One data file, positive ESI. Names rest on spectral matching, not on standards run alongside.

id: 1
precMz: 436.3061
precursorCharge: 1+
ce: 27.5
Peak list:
Mz:436.3062 | abundance:100 | annotation:C25H42NO5+ (precursor); Mz:207.0654 | abundance:78 | annotation:C11H11O4+;
Mz:163.0391 | abundance:69 | annotation:C9H7O3+; Mz:256.2636 | abundance:48 | annotation:C16H34NO+;
Mz:88.0764 | abundance:19 | annotation:C4H10NO+; Mz:70.0660 | abundance:14 | annotation:C4H8N+;
Mz:102.0919 | abundance:14 | annotation:C5H12NO+; Mz:57.0708 | abundance:7 | annotation:C4H9+;
Mz:135.0443 | abundance:4 | annotation:C8H7O2+; Mz:103.0184 | abundance:3;
Mz:71.0864 | abundance:2
Call: Tentative composition C25H42NO5+. Confidence 0.80.

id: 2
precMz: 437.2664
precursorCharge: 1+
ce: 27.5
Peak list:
Mz:339.2895 | abundance:100 | annotation:C21H39O3+; Mz:98.9847 | abundance:36 | annotation:H4O4P+;
Mz:155.0104 | abundance:32 | annotation:C3H8O5P+; Mz:69.0707 | abundance:24;
Mz:55.0551 | abundance:19; Mz:81.0706 | abundance:19 | annotation:C6H9+;
Mz:83.0862 | abundance:18 | annotation:C6H11+; Mz:95.0860 | abundance:16 | annotation:C7H11+;
Mz:265.2527 | abundance:16 | annotation:C18H33O+; Mz:67.0551 | abundance:16;
Mz:97.1018 | abundance:11 | annotation:C7H13+; Mz:93.0704 | abundance:9 | annotation:C7H9+;
Mz:57.0344 | abundance:8; Mz:57.0708 | abundance:8;
Mz:109.1015 | abundance:8 | annotation:C8H13+; Mz:121.1014 | abundance:8 | annotation:C9H13+;
Mz:135.1169 | abundance:8 | annotation:C10H15+; Mz:107.0860 | abundance:6 | annotation:C8H11+
Call: Tentative: LPA 18:1 (C21H41O7P, [M+H]+). The chain is known only by its carbons and double bonds.

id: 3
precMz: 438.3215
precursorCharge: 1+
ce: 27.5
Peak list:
Mz:93.0705 | abundance:100 | annotation:C7H9+; Mz:291.2320 | abundance:98 | annotation:C19H31O2+;
Mz:79.0550 | abundance:74 | annotation:C6H7+; Mz:135.1170 | abundance:52 | annotation:C10H15+;
Mz:107.0860 | abundance:49 | annotation:C8H11+; Mz:239.1491 | abundance:49;
Mz:121.1016 | abundance:49 | annotation:C9H13+; Mz:89.0604 | abundance:44;
Mz:81.0706 | abundance:40 | annotation:C6H9+; Mz:67.0551 | abundance:36 | annotation:C5H7+;
Mz:91.0549 | abundance:31 | annotation:C7H7+; Mz:95.0861 | abundance:30 | annotation:C7H11+;
Mz:149.1326 | abundance:28 | annotation:C11H17+; Mz:133.0861 | abundance:26;
Mz:55.0552 | abundance:20 | annotation:C4H7+; Mz:69.0707 | abundance:19 | annotation:C5H9+;
Mz:109.1017 | abundance:19 | annotation:C8H13+; Mz:105.0704 | abundance:18 | annotation:C8H9+
Call: Ion formula C25H44NO5+; adduct and structure open. Confidence 1.00.

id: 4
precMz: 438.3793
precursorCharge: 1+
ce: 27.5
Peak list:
Mz:89.0604 | abundance:100; Mz:57.0708 | abundance:79 | annotation:C4H9+;
Mz:239.1491 | abundance:73 | annotation:C10H23O6+; Mz:421.3528 | abundance:73 | annotation:C23H49O6+;
Mz:71.0864 | abundance:71 | annotation:C5H11+; Mz:133.0862 | abundance:65;
Mz:85.1019 | abundance:42 | annotation:C6H13+; Mz:177.1125 | abundance:17;
Mz:340.2931 | abundance:12; Mz:69.0707 | abundance:10 | annotation:C5H9+;
Mz:99.1172 | abundance:8 | annotation:C7H15+; Mz:151.0965 | abundance:7 | annotation:C6H15O4+;
Mz:113.1329 | abundance:6 | annotation:C8H17+; Mz:55.0550 | abundance:5 | annotation:C4H7+;
Mz:195.1235 | abundance:5 | annotation:C8H19O5+; Mz:111.1172 | abundance:5 | annotation:C8H15+;
Mz:83.0860 | abundance:4 | annotation:C6H11+; Mz:98.9845 | abundance:4
Call: Ion C23H52NO6+, likely [M+NH4]+ of C23H48O6; structure open. Confidence 0.99.
Structure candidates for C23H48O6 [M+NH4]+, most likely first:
2-[2-[2-[2-(2-tridecoxyethoxy)ethoxy]ethoxy]ethoxy]ethanol, CCCCCCCCCCCCCOCCOCCOCCOCCOCCO 0.30
not listed 0.70

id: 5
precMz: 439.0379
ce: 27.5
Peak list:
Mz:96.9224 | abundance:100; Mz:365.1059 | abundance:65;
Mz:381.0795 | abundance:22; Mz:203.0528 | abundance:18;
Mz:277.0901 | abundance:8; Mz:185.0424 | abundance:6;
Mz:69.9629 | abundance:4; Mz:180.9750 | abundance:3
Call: No confident match or formula.

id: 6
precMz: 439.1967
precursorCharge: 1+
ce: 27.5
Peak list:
Mz:175.1484 | abundance:100 | annotation:C13H19+; Mz:119.0859 | abundance:37 | annotation:C9H11+;
Mz:173.1328 | abundance:34 | annotation:C13H17+; Mz:131.0858 | abundance:26 | annotation:C10H11+;
Mz:105.0704 | abundance:25 | annotation:C8H9+; Mz:133.1015 | abundance:22 | annotation:C10H13+;
Mz:191.1432 | abundance:20 | annotation:C13H19O+; Mz:85.0291 | abundance:17 | annotation:C4H5O2+;
Mz:127.0394 | abundance:17 | annotation:C6H7O3+; Mz:97.0291 | abundance:14 | annotation:C5H5O2+;
Mz:69.0343 | abundance:11 | annotation:C4H5O+; Mz:81.0342 | abundance:11 | annotation:C5H5O+;
Mz:81.0706 | abundance:10 | annotation:C6H9+; Mz:91.0548 | abundance:10 | annotation:C7H7+;
Mz:145.1014 | abundance:9 | annotation:C11H13+; Mz:107.0861 | abundance:9 | annotation:C8H11+;
Mz:147.1171 | abundance:8 | annotation:C11H15+; Mz:95.0861 | abundance:8 | annotation:C7H11+
Call: Ion formula C22H31O9+; adduct and structure open. Confidence 0.96.

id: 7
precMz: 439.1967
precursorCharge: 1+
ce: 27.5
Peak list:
Mz:191.1432 | abundance:100 | annotation:C13H19O+; Mz:149.0964 | abundance:31 | annotation:C10H13O+;
Mz:69.0344 | abundance:23 | annotation:C4H5O+; Mz:173.1328 | abundance:16 | annotation:C13H17+;
Mz:135.0807 | abundance:16 | annotation:C9H11O+; Mz:127.0393 | abundance:13 | annotation:C6H7O3+;
Mz:69.0707 | abundance:13 | annotation:C5H9+; Mz:81.0343 | abundance:13 | annotation:C5H5O+;
Mz:109.0289 | abundance:12 | annotation:C6H5O2+; Mz:121.1016 | abundance:12 | annotation:C9H13+;
Mz:107.0861 | abundance:10 | annotation:C8H11+; Mz:85.0291 | abundance:9 | annotation:C4H5O2+;
Mz:133.1015 | abundance:9 | annotation:C10H13+; Mz:105.0705 | abundance:8 | annotation:C8H9+;
Mz:131.0859 | abundance:8 | annotation:C10H11+; Mz:439.1936 | abundance:7 | annotation:C22H31O9+ (precursor);
Mz:95.0862 | abundance:7 | annotation:C7H11+; Mz:231.0505 | abundance:7 | annotation:C9H11O7+
Call: Ion formula C22H31O9+; adduct and structure open. Confidence 0.98.

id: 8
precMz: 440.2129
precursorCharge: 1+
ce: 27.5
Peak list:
Mz:103.0395 | abundance:100 | annotation:C4H7O3+; Mz:127.0393 | abundance:87 | annotation:C6H7O3+;
Mz:117.0914 | abundance:71 | annotation:C6H13O2+; Mz:85.0291 | abundance:65 | annotation:C4H5O2+;
Mz:163.0602 | abundance:64 | annotation:C6H11O5+; Mz:145.0497 | abundance:55 | annotation:C6H9O4+;
Mz:81.0706 | abundance:42 | annotation:C6H9+; Mz:99.0810 | abundance:41 | annotation:C6H11O+;
Mz:99.0447 | abundance:33 | annotation:C5H7O2+; Mz:307.1022 | abundance:22;
Mz:97.0290 | abundance:22 | annotation:C5H5O2+; Mz:109.0288 | abundance:14 | annotation:C6H5O2+;
Mz:81.0342 | abundance:13 | annotation:C5H5O+; Mz:69.0343 | abundance:12 | annotation:C4H5O+;
Mz:289.0929 | abundance:8; Mz:193.0496 | abundance:8 | annotation:C10H9O4+;
Mz:53.0394 | abundance:8 | annotation:C4H5+; Mz:162.0546 | abundance:7 | annotation:C9H8NO2+
Call: Ion C18H34NO11+, likely [M+NH4]+ of C18H30O11; structure open. Confidence 0.97.

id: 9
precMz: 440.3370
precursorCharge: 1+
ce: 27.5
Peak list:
Mz:81.0706 | abundance:100 | annotation:C6H9+; Mz:67.0551 | abundance:81 | annotation:C5H7+;
Mz:95.0861 | abundance:77 | annotation:C7H11+; Mz:293.2475 | abundance:69;
Mz:72.0452 | abundance:34 | annotation:C3H6NO+; Mz:109.1016 | abundance:33 | annotation:C8H13+;
Mz:123.1172 | abundance:21 | annotation:C9H15+; Mz:261.2217 | abundance:17 | annotation:C18H29O+;
Mz:79.0549 | abundance:16 | annotation:C6H7+; Mz:137.1328 | abundance:15 | annotation:C10H17+;
Mz:243.2107 | abundance:14; Mz:93.0705 | abundance:13 | annotation:C7H9+;
Mz:107.0859 | abundance:10 | annotation:C8H11+; Mz:135.1171 | abundance:10 | annotation:C10H15+;
Mz:69.0707 | abundance:9 | annotation:C5H9+; Mz:290.2113 | abundance:9;
Mz:173.1331 | abundance:9 | annotation:C13H17+; Mz:121.1018 | abundance:9 | annotation:C9H13+
Call: Ion formula C25H46NO5+; adduct and structure open. Confidence 0.98.

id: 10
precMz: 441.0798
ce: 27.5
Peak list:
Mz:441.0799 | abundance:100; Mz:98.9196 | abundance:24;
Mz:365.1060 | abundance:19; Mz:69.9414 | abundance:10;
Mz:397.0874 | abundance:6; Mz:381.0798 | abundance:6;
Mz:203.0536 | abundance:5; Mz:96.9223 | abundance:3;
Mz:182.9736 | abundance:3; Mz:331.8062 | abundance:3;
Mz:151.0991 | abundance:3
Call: No confident match or formula.

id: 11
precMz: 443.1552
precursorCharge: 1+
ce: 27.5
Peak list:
Mz:165.0549 | abundance:100 | annotation:C9H9O3+; Mz:85.0291 | abundance:86 | annotation:C4H5O2+;
Mz:127.0392 | abundance:82 | annotation:C6H7O3+; Mz:245.0810 | abundance:61 | annotation:C14H13O4+;
Mz:145.0498 | abundance:60 | annotation:C6H9O4+; Mz:137.0599 | abundance:56 | annotation:C8H9O2+;
Mz:103.0395 | abundance:53 | annotation:C4H7O3+; Mz:203.0704 | abundance:52 | annotation:C12H11O3+;
Mz:263.0914 | abundance:48 | annotation:C14H15O5+; Mz:147.0442 | abundance:36 | annotation:C9H7O2+;
Mz:221.0811 | abundance:35 | annotation:C12H13O4+; Mz:81.0342 | abundance:35 | annotation:C5H5O+;
Mz:109.0288 | abundance:34 | annotation:C6H5O2+; Mz:99.0446 | abundance:31 | annotation:C5H7O2+;
Mz:175.0758 | abundance:31 | annotation:C11H11O2+; Mz:91.0549 | abundance:29 | annotation:C7H7+;
Mz:161.0599 | abundance:28 | annotation:C10H9O2+; Mz:281.1023 | abundance:27 | annotation:C14H17O6+
Call: Ion formula C20H27O11+; adduct and structure open. Confidence 0.99.

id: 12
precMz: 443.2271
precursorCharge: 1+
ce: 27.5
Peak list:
Mz:177.1640 | abundance:100 | annotation:C13H21+; Mz:121.1015 | abundance:62 | annotation:C9H13+;
Mz:95.0862 | abundance:51 | annotation:C7H11+; Mz:127.0393 | abundance:39 | annotation:C6H7O3+;
Mz:107.0860 | abundance:35 | annotation:C8H11+; Mz:85.0291 | abundance:24 | annotation:C4H5O2+;
Mz:69.0343 | abundance:24 | annotation:C4H5O+; Mz:135.1170 | abundance:20 | annotation:C10H15+;
Mz:81.0706 | abundance:18 | annotation:C6H9+; Mz:93.0705 | abundance:17 | annotation:C7H9+;
Mz:81.0343 | abundance:17 | annotation:C5H5O+; Mz:109.0289 | abundance:16 | annotation:C6H5O2+;
Mz:69.0707 | abundance:15 | annotation:C5H9+; Mz:123.1172 | abundance:14 | annotation:C9H15+;
Mz:87.0083 | abundance:13 | annotation:C3H3O3+; Mz:109.1016 | abundance:12 | annotation:C8H13+;
Mz:119.0858 | abundance:11 | annotation:C9H11+; Mz:105.0189 | abundance:11 | annotation:C3H5O4+
Call: Ion formula C22H35O9+; adduct and structure open. Confidence 0.99.

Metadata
Species named by the depositors: Canna indica
Instrument: Q Exactive
Project: Reference metabolome of Canna indica, several tissues, redundant spectra removed
